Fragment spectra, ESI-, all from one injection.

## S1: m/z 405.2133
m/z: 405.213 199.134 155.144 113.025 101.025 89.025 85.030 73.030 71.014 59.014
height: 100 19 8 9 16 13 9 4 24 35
annotation: [C19H33O9- precursor] - - [C5H5O3-] [C4H5O3-] [C3H5O3-] [C4H5O2-] [C3H5O2-] [C3H3O2-] [C2H3O2-]
Annotation: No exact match. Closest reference: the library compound, CC(CCC1C(C(=O)O)=CC(=O)CC1(C)C)OC1OC(CO)C(O)C(O)C1O ([M-H]- 401.1817), shifted by +4.0313 (+H4). That gives C19H34O9 ([M-H]-). Suggests four more hydrogens. The scaffold is a hypothesis. CE 27.5.

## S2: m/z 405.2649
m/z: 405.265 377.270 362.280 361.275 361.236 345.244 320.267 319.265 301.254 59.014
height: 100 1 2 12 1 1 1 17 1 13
annotation: [C24H37O5- precursor] [C23H37O4- loss of CO] - [C23H37O3- loss of CO2] - [C22H33O3- loss of C2H4O2] - [C21H35O2- loss of C3H2O3] [C21H33O-] [C2H3O2-]
Annotation: Likely formula C24H38O5 ([M-H]-, ion C24H37O5-). CE 27.5.

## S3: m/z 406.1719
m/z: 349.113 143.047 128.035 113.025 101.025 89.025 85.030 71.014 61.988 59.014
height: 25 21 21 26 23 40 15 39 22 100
annotation: - - [C5H6NO3-] [C5H5O3-] [C4H5O3-] [C3H5O3-] [C4H5O2-] [C3H3O2-] - [C2H3O2-]
Annotation: Tentative composition C17H28NO10-. CE 27.5.

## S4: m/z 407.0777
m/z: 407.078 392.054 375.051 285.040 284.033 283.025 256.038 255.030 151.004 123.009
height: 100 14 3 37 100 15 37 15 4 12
annotation: [C22H15O8- precursor] [C21H12O8-•] - - [C15H8O6-•] - [C14H8O5-•] - - -
Annotation: Likely formula C22H16O8 ([M-H]-, ion C22H15O8-). Class: Flavonoids. CE 27.5.

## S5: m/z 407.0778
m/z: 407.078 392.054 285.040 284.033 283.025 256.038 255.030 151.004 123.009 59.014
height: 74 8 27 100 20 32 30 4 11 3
annotation: [C22H15O8- precursor] - - [C15H8O6-•] - [C14H8O5-•] - - - -
Annotation: Likely formula C22H16O8 ([M-H]-, ion C22H15O8-). CE 27.5.

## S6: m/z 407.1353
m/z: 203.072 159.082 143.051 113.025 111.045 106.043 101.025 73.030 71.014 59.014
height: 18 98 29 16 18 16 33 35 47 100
annotation: [C12H11O3-] [C11H11O-] [C10H7O-] [C5H5O3-] [C6H7O2-] [C7H6O-•] [C4H5O3-] [C3H5O2-] [C3H3O2-] [C2H3O2-]
Annotation: Likely formula C20H24O9 ([M-H]-, ion C20H23O9-). CE 27.5.

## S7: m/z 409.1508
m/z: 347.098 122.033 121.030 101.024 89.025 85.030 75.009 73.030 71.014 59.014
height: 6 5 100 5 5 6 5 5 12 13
annotation: - - [C7H5O2-] [C4H5O3-] [C3H5O3-] [C4H5O2-] [C2H3O3-] [C3H5O2-] [C3H3O2-] [C2H3O2-]
Annotation: The ion is C20H25O9-. CE 27.5.

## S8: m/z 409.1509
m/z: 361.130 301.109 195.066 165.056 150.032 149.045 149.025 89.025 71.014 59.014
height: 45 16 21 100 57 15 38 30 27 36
annotation: [C19H21O7- loss of CH4O2] [C17H17O5-] [C10H11O4-] [C9H9O3-] [C8H6O3-•] [C5H9O5-] [C8H5O3-] [C3H5O3-] [C3H3O2-] [C2H3O2-]
Annotation: Likely formula C20H26O9 ([M-H]-, ion C20H25O9-). CE 27.5.
Ranked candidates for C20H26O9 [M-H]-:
- 0.49 COc1cc(C(O)C(CO)Oc2ccc(C(O)C(O)CO)cc2OC)ccc1O
- 0.51 none of these

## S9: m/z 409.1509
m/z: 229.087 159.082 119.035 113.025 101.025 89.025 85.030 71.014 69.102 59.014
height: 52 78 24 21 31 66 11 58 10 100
annotation: [C14H13O3-] - [C4H7O4-] [C5H5O3-] [C4H5O3-] [C3H5O3-] [C4H5O2-] [C3H3O2-] - [C2H3O2-]
Annotation: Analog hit: a known compound | CC(C)=CCc1cc(OC2OC(CO)C(O)C(O)C2O)cc(CC=C(C)C)c1C(O)C(=O)O | [M-H]- | delta -56.0626 | -C4H8. So [M-H]- of C20H26O9. The link is tentative. CE 27.5.

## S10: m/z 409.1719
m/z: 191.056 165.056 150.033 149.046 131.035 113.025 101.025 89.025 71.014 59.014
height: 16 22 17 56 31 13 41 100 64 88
annotation: [C7H11O6-] [C9H9O3-] [C8H6O3-•] [C5H9O5-] [C5H7O4-] [C5H5O3-] [C4H5O3-] [C3H5O3-] [C3H3O2-] [C2H3O2-]
Annotation: The ion is C17H29O11-. CE 27.5.

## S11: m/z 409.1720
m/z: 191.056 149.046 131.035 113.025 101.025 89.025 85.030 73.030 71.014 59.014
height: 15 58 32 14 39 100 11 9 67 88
annotation: [C7H11O6-] [C5H9O5-] [C5H7O4-] [C5H5O3-] [C4H5O3-] [C3H5O3-] [C4H5O2-] [C3H5O2-] [C3H3O2-] [C2H3O2-]
Annotation: The ion is C17H29O11-. CE 27.5.

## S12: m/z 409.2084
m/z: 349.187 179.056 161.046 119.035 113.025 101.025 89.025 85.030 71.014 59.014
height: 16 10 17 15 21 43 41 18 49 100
annotation: [C16H29O8- loss of C2H4O2] [C6H11O6-] [C6H9O5-] [C4H7O4-] [C5H5O3-] [C4H5O3-] [C3H5O3-] [C4H5O2-] [C3H3O2-] [C2H3O2-]
Annotation: The ion is C18H33O10-. CE 27.5.

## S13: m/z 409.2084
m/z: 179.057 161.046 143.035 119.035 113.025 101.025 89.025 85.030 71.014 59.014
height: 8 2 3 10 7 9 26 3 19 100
annotation: [C6H11O6-] - - [C4H7O4-] [C5H5O3-] [C4H5O3-] [C3H5O3-] - [C3H3O2-] [C2H3O2-]
Annotation: The ion is C18H33O10-. CE 27.5.

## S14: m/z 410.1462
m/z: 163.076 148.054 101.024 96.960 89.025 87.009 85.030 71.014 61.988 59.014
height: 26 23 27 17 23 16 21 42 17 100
annotation: [C10H11O2-] [C9H8O2-•] [C4H5O3-] - [C3H5O3-] [C3H3O3-] [C4H5O2-] [C3H3O2-] - [C2H3O2-]
Annotation: Tentative composition C19H24NO9-. CE 27.5.

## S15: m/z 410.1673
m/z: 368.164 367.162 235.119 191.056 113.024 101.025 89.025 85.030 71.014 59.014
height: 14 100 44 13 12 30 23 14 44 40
annotation: - [C15H27O10- loss of HNCO] [C10H19O6-] [C7H11O6-] [C5H5O3-] [C4H5O3-] [C3H5O3-] [C4H5O2-] [C3H3O2-] [C2H3O2-]
Annotation: Tentative composition C16H28NO11-. CE 27.5.

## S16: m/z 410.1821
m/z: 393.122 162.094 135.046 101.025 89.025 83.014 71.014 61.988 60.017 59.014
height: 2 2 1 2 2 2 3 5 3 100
annotation: - - - - - - - - - [C2H3O2-]
Annotation: Tentative composition C20H28NO8-. CE 27.5.

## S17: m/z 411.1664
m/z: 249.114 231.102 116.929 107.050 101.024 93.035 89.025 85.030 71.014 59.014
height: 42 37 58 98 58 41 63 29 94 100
annotation: [C14H17O4-] [C14H15O3-] - [C7H7O-] [C4H5O3-] [C6H5O-] [C3H5O3-] [C4H5O2-] [C3H3O2-] [C2H3O2-]
Annotation: Likely formula C20H28O9 ([M-H]-, ion C20H27O9-). CE 27.5.
Ranked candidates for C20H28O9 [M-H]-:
- 0.11 C=CC(O)C#CC#CCC(O)C(C=CCCO)OC1OC(CO)C(O)C(O)C1O
- 0.07 CC=CC#CC#CC(O)C(C=CC(O)CCO)OC1OC(CO)C(O)C(O)C1O (in silico)
- 0.82 none of these

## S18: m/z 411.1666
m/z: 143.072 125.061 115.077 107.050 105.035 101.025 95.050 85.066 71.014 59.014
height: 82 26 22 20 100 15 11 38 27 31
annotation: [C7H11O3-] [C7H9O2-] [C6H11O2-] [C7H7O-] [C7H5O-] [C4H5O3-] [C6H7O-] [C5H9O-] [C3H3O2-] [C2H3O2-]
Annotation: Likely formula C20H28O9 ([M-H]-, ion C20H27O9-). Class: Fatty Acyls. CE 27.5.

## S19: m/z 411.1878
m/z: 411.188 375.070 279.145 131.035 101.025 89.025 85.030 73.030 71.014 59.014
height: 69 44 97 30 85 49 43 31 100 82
annotation: [C17H31O11- precursor] - [C12H23O7-] [C5H7O4-] [C4H5O3-] [C3H5O3-] [C4H5O2-] [C3H5O2-] [C3H3O2-] [C2H3O2-]
Annotation: Likely formula C17H32O11 ([M-H]-, ion C17H31O11-). Class: Fatty Acyls. CE 27.5.

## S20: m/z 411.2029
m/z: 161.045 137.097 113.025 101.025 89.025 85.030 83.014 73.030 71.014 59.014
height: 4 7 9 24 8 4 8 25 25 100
annotation: - [C9H13O-] [C5H5O3-] [C4H5O3-] [C3H5O3-] - [C4H3O2-] [C3H5O2-] [C3H3O2-] [C2H3O2-]
Annotation: Likely formula C21H32O8 ([M-H]-, ion C21H31O8-). CE 27.5.
Ranked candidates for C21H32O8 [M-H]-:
- 0.29 CC(=O)OCC1OC(OC(C)C=CC2C(C)=CC(=O)CC2(C)C)C(O)C(O)C1O
- 0.03 CC(=O)OC1C(OC(C)C=CC2C(C)=CC(=O)CC2(C)C)OC(CO)C(O)C1O (in silico)
- 0.68 none of these

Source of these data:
Organism listed for the study: Platycodon grandiflorus
MS platform: Q Exactive
Title: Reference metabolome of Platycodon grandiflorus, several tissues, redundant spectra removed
